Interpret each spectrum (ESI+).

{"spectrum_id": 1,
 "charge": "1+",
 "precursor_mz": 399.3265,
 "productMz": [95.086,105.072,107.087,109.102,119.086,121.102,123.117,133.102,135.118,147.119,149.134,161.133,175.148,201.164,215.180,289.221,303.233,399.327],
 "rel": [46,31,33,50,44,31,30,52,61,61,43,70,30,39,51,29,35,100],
 "assignment": ["C7H11+","C8H9+","C8H11+","C8H13+","C9H11+","C9H13+","C9H15+","C10H13+","C10H15+","C11H15+","C11H17+","C12H17+","C13H19+","C15H21+","C16H23+","C19H29O2+","C20H31O2+ (C7H12 lost)","precursor"]}
Annotation: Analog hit: 26-Hydroxycholesterol | CC(CO)CCCC(C)C1CCC2C3CC=C4CC(O)CCC4(C)C3CCC12C | [M+H-H2O]+ | delta +13.9793 | +O -H2. Ion formula C27H43O2+. Suggests CH2 oxidized to a carbonyl. The scaffold is a hypothesis. Observed at 412 s.

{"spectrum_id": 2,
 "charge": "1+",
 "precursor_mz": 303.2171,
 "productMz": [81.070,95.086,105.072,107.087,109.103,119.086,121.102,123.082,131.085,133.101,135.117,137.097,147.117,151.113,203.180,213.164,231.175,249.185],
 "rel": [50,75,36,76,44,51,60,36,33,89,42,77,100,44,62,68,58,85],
 "assignment": ["C6H9+","C7H11+","C8H9+","C8H11+","C8H13+","C9H11+","C9H13+","C8H11O+","C10H11+","C10H13+","C10H15+","C9H13O+","C11H15+","C10H15O+","C15H23+","C16H21+ (H10O5 lost)","C16H23O+ (H8O4 lost)","C16H25O2+ (3 H2O lost)"]}
Annotation: Formula only (level 4): C16H30O5, [M+H]+. Observed at 305 s.

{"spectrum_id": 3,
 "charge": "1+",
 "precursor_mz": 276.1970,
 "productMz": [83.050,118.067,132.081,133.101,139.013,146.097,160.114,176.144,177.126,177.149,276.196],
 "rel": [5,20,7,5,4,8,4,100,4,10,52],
 "assignment": ["C5H7O+","C8H8N+","C9H10N+","C10H13+","","C10H12N+","","C12H18N+","","","precursor"]}
Annotation: The ion is C17H26NO2+. Observed at 232 s.

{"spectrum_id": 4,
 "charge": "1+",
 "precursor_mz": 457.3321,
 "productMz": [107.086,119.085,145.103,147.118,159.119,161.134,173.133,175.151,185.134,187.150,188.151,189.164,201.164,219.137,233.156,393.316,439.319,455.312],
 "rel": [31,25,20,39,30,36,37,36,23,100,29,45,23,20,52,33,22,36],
 "assignment": ["C8H11+","C9H11+","C11H13+","C11H15+","C12H15+","C12H17+","C13H17+","C13H19+","C14H17+","C14H19+","","C14H21+","C15H21+","C14H19O2+","C15H21O2+","C28H41O+ (CH2O2 + H2O lost)","C29H43O3+ (H2O lost)",""]}
Annotation: Level 3: related to the [M+H]+ ion of Platanic acid, CC(=O)C1CCC2(C(=O)O)CCC3(C)C(CCC4C5(C)CCC(O)C(C)(C)C5CCC43C)C12, with -H2 (-2.0157 Da). So [M+H]+ of C29H44O4. The formula is firmer than the structure. Observed at 382 s.

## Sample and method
Organism: Ceratotherium simum simum
MS platform: maXis
Study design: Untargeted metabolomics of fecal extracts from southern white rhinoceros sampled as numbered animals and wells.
Material: feces
Extract: methanol
Method: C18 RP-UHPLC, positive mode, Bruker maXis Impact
Study: SD Zoo - TheWilds - Maxis
Accession: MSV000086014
